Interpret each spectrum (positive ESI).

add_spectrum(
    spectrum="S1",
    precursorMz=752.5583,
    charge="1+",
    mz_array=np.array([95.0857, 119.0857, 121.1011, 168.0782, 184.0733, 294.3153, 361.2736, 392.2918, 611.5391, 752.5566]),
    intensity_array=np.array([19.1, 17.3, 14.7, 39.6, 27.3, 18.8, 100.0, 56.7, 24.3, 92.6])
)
Composition C43H79NO7P+; not identified further. Likely class: Glycerophospholipids. Estimated probability 1.00. RT 1164 s.
Fragment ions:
  752.5566 C43H79NO7P+ precursor
  611.5391 C41H71O3+
  361.2736 C23H37O3+
  294.3153 C20H40N+
  168.0782 C5H15NO3P+
  121.1011 C9H13+
  119.0857 C9H11+
  95.0857 C7H11+

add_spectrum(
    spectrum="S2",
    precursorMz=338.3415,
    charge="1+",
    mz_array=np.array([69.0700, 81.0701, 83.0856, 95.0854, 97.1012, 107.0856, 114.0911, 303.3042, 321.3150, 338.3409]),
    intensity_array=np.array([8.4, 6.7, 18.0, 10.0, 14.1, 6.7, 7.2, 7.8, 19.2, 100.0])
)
Tentative: FA 22:1 amide (C22H43NO, [M+H]+). Double-bond position and branching are not determined. RT 1154 s.
Fragment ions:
  338.3409 C22H44NO+ precursor
  321.3150 C22H41O+
  303.3042 C22H39+
  114.0911 C6H12NO+
  107.0856 C8H11+
  97.1012 C7H13+
  95.0854 C7H11+
  83.0856 C6H11+
  81.0701 C6H9+
  69.0700 C5H9+

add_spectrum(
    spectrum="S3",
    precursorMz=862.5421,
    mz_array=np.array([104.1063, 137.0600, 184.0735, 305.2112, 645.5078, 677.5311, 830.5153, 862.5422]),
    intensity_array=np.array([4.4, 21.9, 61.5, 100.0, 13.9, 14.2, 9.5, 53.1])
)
No annotation. RT 1170 s.

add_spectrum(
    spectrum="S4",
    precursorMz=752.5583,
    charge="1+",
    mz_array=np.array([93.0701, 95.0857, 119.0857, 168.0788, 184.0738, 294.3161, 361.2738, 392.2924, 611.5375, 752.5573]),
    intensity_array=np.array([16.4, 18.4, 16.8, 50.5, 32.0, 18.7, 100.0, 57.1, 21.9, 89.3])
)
Composition C43H79NO7P+; not identified further. Estimated probability 1.00. RT 1151 s.
Fragment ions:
  752.5573 C43H79NO7P+ precursor
  611.5375 C41H71O3+
  361.2738 C23H37O3+
  294.3161 C20H40N+
  168.0788 C5H15NO3P+
  119.0857 C9H11+
  95.0857 C7H11+
  93.0701 C7H9+

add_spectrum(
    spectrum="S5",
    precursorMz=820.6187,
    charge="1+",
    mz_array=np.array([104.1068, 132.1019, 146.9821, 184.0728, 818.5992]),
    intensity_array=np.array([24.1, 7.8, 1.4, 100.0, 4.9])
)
Level 3: PC O-40:6 | C48H86NO7P | [M+H]+. RT 1199 s.
Fragment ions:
  132.1019 C6H14NO2+
  104.1068 C5H14NO+

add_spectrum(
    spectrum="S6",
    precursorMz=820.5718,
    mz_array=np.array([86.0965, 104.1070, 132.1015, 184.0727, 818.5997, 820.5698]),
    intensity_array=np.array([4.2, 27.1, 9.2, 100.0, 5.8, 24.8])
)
Unknown. RT 1200 s.

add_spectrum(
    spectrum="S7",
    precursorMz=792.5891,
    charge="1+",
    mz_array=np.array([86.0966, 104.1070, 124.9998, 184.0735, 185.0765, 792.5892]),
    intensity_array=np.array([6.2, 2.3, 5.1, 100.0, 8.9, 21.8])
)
ether phosphatidylcholine; PC O-38:6; C46H82NO7P; [M+H]+. RT 1186 s.
Fragment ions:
  792.5892 C46H83NO7P+ precursor
  124.9998 C2H6O4P+
  86.0966 C5H12N+

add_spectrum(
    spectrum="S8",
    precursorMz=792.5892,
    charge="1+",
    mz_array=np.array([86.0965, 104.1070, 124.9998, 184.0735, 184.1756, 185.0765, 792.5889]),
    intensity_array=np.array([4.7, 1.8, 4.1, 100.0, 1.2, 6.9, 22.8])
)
[M+H]+ of PC O-38:6, C46H82NO7P (rule-based lipid annotation). Sum composition; the individual chains are not resolved. RT 1188 s.
Fragment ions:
  792.5889 C46H83NO7P+ precursor
  124.9998 C2H6O4P+
  86.0965 C5H12N+

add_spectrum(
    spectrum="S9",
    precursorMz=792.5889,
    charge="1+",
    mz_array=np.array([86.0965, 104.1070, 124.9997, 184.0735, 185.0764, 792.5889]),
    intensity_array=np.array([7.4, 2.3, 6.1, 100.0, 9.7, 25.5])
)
Level 3: PC O-38:6 | C46H82NO7P | [M+H]+. RT 1202 s.
Fragment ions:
  792.5889 C46H83NO7P+ precursor
  124.9997 C2H6O4P+
  86.0965 C5H12N+

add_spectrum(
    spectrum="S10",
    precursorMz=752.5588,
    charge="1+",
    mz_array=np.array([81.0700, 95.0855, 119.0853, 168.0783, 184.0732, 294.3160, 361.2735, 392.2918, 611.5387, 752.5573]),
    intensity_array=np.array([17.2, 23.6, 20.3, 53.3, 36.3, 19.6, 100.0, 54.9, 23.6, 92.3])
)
Composition C43H79NO7P+; not identified further. Estimated probability 1.00. RT 1152 s.
Fragment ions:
  752.5573 C43H79NO7P+ precursor
  611.5387 C41H71O3+
  361.2735 C23H37O3+
  294.3160 C20H40N+
  168.0783 C5H15NO3P+
  119.0853 C9H11+
  95.0855 C7H11+
  81.0700 C6H9+

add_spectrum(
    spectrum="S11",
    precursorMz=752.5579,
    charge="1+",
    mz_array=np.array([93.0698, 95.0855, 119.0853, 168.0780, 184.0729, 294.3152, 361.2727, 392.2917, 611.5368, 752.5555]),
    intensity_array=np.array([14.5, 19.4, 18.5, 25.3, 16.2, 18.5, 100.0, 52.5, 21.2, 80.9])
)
Composition C43H79NO7P+; not identified further. Likely class: Glycerophospholipids. Estimated probability 1.00. RT 1182 s.
Fragment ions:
  752.5555 C43H79NO7P+ precursor
  611.5368 C41H71O3+
  361.2727 C23H37O3+
  294.3152 C20H40N+
  168.0780 C5H15NO3P+
  119.0853 C9H11+
  95.0855 C7H11+
  93.0698 C7H9+

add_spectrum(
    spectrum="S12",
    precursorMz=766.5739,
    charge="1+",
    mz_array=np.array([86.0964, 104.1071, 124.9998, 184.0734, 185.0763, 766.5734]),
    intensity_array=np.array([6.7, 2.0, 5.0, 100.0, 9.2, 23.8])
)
ether phosphatidylcholine; PC O-36:5; C44H80NO7P; [M+H]+. Only the total of carbons and double bonds is known. RT 1149 s.
Fragment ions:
  766.5734 C44H81NO7P+ precursor
  124.9998 C2H6O4P+
  86.0964 C5H12N+

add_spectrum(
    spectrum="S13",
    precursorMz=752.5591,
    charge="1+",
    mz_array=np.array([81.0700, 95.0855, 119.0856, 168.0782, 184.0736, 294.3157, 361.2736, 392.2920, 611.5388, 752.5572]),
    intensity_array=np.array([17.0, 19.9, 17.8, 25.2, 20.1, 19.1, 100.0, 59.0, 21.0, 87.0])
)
Composition C43H79NO7P+; not identified further. Likely class: Glycerophospholipids. Estimated probability 1.00. RT 1180 s.
Fragment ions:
  752.5572 C43H79NO7P+ precursor
  611.5388 C41H71O3+
  361.2736 C23H37O3+
  294.3157 C20H40N+
  168.0782 C5H15NO3P+
  119.0856 C9H11+
  95.0855 C7H11+
  81.0700 C6H9+

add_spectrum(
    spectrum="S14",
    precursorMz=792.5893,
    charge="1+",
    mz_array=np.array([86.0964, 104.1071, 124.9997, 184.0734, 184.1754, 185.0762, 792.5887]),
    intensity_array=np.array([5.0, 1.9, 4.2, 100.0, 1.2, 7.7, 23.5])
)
ether phosphatidylcholine; PC O-38:6; C46H82NO7P; [M+H]+. Sum composition; the individual chains are not resolved. RT 1189 s.
Fragment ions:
  792.5887 C46H83NO7P+ precursor
  124.9997 C2H6O4P+
  86.0964 C5H12N+

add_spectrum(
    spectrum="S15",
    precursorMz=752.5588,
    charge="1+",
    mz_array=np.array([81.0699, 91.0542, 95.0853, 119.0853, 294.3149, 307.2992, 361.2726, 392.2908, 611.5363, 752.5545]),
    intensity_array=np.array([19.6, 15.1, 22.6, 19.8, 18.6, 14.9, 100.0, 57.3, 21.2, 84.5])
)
Composition C43H79NO7P+; not identified further. Likely class: Glycerophospholipids. Estimated probability 1.00. RT 1214 s.
Fragment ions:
  752.5545 C43H79NO7P+ precursor
  611.5363 C41H71O3+
  392.2908 C20H43NO4P+
  361.2726 C23H37O3+
  307.2992 C21H39O+
  294.3149 C20H40N+
  119.0853 C9H11+
  95.0853 C7H11+
  91.0542 C7H7+
  81.0699 C6H9+

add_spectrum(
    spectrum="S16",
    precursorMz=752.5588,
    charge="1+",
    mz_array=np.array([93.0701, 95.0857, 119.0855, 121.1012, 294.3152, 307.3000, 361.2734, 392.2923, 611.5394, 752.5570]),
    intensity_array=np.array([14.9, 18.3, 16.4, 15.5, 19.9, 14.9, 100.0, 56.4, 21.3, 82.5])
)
Composition C43H79NO7P+; not identified further. Likely class: Glycerophospholipids. Estimated probability 1.00. RT 1197 s.
Fragment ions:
  752.5570 C43H79NO7P+ precursor
  611.5394 C41H71O3+
  361.2734 C23H37O3+
  307.3000 C21H39O+
  294.3152 C20H40N+
  121.1012 C9H13+
  119.0855 C9H11+
  95.0857 C7H11+
  93.0701 C7H9+

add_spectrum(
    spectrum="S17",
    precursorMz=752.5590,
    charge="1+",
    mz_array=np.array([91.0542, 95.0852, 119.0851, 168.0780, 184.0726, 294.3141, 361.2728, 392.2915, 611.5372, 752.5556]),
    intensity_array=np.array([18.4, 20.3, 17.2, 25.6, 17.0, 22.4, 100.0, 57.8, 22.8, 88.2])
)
Composition C43H79NO7P+; not identified further. Likely class: Glycerophospholipids. Estimated probability 1.00. RT 1181 s.
Fragment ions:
  752.5556 C43H79NO7P+ precursor
  611.5372 C41H71O3+
  361.2728 C23H37O3+
  294.3141 C20H40N+
  168.0780 C5H15NO3P+
  119.0851 C9H11+
  95.0852 C7H11+
  91.0542 C7H7+

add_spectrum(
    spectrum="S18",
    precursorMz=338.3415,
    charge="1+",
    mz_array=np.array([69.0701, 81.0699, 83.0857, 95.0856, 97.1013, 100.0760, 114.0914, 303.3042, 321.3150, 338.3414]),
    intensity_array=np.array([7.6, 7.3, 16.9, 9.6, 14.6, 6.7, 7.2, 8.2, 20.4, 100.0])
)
[M+H]+ of C22H43NO. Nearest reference: FA 22:1 amide; the fit is partial. Class: fatty acid amide. RT 1150 s.
Fragment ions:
  338.3414 C22H44NO+ precursor
  321.3150 C22H41O+
  303.3042 C22H39+
  114.0914 C6H12NO+
  100.0760 C5H10NO+
  97.1013 C7H13+
  95.0856 C7H11+
  83.0857 C6H11+
  81.0699 C6H9+
  69.0701 C5H9+

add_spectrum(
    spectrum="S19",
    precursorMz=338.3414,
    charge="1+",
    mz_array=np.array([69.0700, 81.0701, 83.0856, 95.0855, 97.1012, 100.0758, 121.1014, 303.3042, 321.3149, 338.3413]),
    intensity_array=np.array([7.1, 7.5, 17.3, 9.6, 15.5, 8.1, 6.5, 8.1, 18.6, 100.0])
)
[M+H]+ of C22H43NO. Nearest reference: FA 22:1 amide; the fit is partial. Belongs to fatty acid amide. RT 1152 s.
Fragment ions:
  338.3413 C22H44NO+ precursor
  321.3149 C22H41O+
  303.3042 C22H39+
  121.1014 C9H13+
  100.0758 C5H10NO+
  97.1012 C7H13+
  95.0855 C7H11+
  83.0856 C6H11+
  81.0701 C6H9+
  69.0700 C5H9+

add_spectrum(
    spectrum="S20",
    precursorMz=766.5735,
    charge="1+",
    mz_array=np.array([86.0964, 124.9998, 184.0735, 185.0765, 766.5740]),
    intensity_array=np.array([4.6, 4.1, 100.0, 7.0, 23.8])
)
Composition C44H81NO7P+; not identified further. Likely class: Glycerophospholipids. Estimated probability 1.00. RT 1150 s.
Fragment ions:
  766.5740 C44H81NO7P+ precursor
  124.9998 C2H6O4P+
  86.0964 C5H12N+

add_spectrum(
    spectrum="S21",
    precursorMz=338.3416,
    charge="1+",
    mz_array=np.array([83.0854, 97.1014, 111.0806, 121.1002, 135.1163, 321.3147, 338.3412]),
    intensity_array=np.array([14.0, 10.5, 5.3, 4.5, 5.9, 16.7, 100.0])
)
Composition C22H44NO+; not identified further. Estimated probability 1.00. RT 1181 s.
Fragment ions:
  338.3412 C22H44NO+ precursor
  321.3147 C22H41O+
  135.1163 C10H15+
  121.1002 C9H13+
  111.0806 C7H11O+
  97.1014 C7H13+
  83.0854 C6H11+

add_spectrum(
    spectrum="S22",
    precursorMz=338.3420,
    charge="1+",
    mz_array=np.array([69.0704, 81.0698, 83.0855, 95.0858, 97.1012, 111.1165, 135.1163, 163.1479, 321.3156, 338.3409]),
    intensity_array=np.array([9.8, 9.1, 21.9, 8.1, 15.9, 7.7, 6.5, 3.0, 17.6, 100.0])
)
Level 3: C22H43NO | [M+H]+ | FA 22:1 amide or isomer. Belongs to fatty acid amide. RT 1167 s.
Fragment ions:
  338.3409 C22H44NO+ precursor
  321.3156 C22H41O+
  163.1479 C12H19+
  135.1163 C10H15+
  111.1165 C8H15+
  97.1012 C7H13+
  95.0858 C7H11+
  83.0855 C6H11+
  81.0698 C6H9+
  69.0704 C5H9+

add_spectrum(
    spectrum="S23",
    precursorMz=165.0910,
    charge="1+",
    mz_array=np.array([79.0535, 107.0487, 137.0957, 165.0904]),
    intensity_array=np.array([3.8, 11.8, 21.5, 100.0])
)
Likely formula C10H12O2 ([M+H]+, ion C10H13O2+). Estimated probability 0.90. RT 1214 s.
Fragment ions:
  165.0904 C10H13O2+ precursor
  137.0957 C9H13O+
  107.0487 C7H7O+
  79.0535 C6H7+
Chance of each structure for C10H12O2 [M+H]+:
  7% [(3Z,5E,7Z)-nona-1,3,5,7-tetraen-5-yl] formate, C=CC=CC(=CC=CC)OC=O
  5% CC(C)C1=CC=CC2(C=O)OC12
  5% C=CCOC(=O)C1C2C=CCC21
  3% 5-methoxy-2,4-dimethylbenzaldehyde, COc1cc(C=O)c(C)cc1C
  80% none of these

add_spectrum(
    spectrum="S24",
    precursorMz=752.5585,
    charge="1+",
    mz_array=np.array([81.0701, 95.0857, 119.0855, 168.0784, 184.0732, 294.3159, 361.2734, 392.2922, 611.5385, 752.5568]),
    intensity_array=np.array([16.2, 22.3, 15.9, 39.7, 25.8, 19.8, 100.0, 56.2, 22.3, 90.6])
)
Composition C43H79NO7P+; not identified further. Likely class: Glycerophospholipids. Estimated probability 1.00. RT 1166 s.
Fragment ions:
  752.5568 C43H79NO7P+ precursor
  611.5385 C41H71O3+
  361.2734 C23H37O3+
  294.3159 C20H40N+
  168.0784 C5H15NO3P+
  119.0855 C9H11+
  95.0857 C7H11+
  81.0701 C6H9+

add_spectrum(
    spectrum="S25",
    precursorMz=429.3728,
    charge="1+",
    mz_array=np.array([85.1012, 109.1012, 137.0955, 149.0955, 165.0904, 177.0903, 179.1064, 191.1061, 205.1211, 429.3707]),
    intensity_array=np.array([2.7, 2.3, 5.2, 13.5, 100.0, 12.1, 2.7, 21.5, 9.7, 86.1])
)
Best ion formula, uncertain: C29H49O2+. Estimated probability 0.58. RT 1214 s.
Fragment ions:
  429.3707 C29H49O2+ precursor
  205.1211 C13H17O2+
  191.1061 C12H15O2+
  177.0903 C11H13O2+
  165.0904 C10H13O2+
  149.0955 C10H13O+
  137.0955 C9H13O+

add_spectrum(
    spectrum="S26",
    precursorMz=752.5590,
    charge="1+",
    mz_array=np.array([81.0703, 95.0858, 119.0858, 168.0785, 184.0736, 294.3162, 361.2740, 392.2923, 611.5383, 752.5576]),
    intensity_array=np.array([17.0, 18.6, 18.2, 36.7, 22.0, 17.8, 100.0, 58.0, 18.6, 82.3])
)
Composition C43H79NO7P+; not identified further. Likely class: Glycerophospholipids. Estimated probability 1.00. RT 1167 s.
Fragment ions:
  752.5576 C43H79NO7P+ precursor
  611.5383 C41H71O3+
  361.2740 C23H37O3+
  294.3162 C20H40N+
  168.0785 C5H15NO3P+
  119.0858 C9H11+
  95.0858 C7H11+
  81.0703 C6H9+

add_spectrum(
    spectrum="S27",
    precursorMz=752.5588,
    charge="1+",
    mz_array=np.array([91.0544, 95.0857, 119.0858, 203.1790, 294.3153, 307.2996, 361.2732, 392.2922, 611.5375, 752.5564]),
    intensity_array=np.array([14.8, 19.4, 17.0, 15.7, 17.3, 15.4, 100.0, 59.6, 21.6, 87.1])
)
Composition C43H79NO7P+; not identified further. Estimated probability 1.00. RT 1196 s.
Fragment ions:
  752.5564 C43H79NO7P+ precursor
  611.5375 C41H71O3+
  361.2732 C23H37O3+
  307.2996 C21H39O+
  294.3153 C20H40N+
  203.1790 C15H23+
  119.0858 C9H11+
  95.0857 C7H11+
  91.0544 C7H7+

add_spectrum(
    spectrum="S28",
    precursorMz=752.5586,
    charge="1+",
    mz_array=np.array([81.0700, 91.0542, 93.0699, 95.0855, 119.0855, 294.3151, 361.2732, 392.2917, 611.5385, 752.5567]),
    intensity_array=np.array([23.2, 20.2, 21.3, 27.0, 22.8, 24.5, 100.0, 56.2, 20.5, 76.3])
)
Composition C43H79NO7P+; not identified further. Likely class: Glycerophospholipids. Estimated probability 1.00. RT 1198 s.
Fragment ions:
  752.5567 C43H79NO7P+ precursor
  611.5385 C41H71O3+
  361.2732 C23H37O3+
  294.3151 C20H40N+
  119.0855 C9H11+
  95.0855 C7H11+
  93.0699 C7H9+
  91.0542 C7H7+
  81.0700 C6H9+

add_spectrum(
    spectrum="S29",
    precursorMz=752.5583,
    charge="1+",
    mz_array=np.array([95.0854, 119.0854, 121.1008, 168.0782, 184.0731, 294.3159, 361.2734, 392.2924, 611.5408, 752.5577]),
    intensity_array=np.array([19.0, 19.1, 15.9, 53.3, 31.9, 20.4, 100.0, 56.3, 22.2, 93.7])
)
Composition C43H79NO7P+; not identified further. Estimated probability 1.00. RT 1149 s.
Fragment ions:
  752.5577 C43H79NO7P+ precursor
  611.5408 C41H71O3+
  361.2734 C23H37O3+
  294.3159 C20H40N+
  168.0782 C5H15NO3P+
  121.1008 C9H13+
  119.0854 C9H11+
  95.0854 C7H11+

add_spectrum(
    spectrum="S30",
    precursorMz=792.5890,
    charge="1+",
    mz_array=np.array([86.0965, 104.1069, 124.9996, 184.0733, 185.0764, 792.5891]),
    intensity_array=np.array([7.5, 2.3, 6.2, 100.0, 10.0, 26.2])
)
ether phosphatidylcholine; PC O-38:6; C46H82NO7P; [M+H]+. RT 1205 s.
Fragment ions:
  792.5891 C46H83NO7P+ precursor
  124.9996 C2H6O4P+
  86.0965 C5H12N+

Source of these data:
Organism or sample type: Orbicella faveolata
MS platform: impact II
Preparation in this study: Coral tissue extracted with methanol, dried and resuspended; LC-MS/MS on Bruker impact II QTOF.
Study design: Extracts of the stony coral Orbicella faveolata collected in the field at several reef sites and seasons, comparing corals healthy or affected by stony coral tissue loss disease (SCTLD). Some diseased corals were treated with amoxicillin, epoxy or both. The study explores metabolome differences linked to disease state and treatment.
Material: coral tissue extract
Time: Fall
Title: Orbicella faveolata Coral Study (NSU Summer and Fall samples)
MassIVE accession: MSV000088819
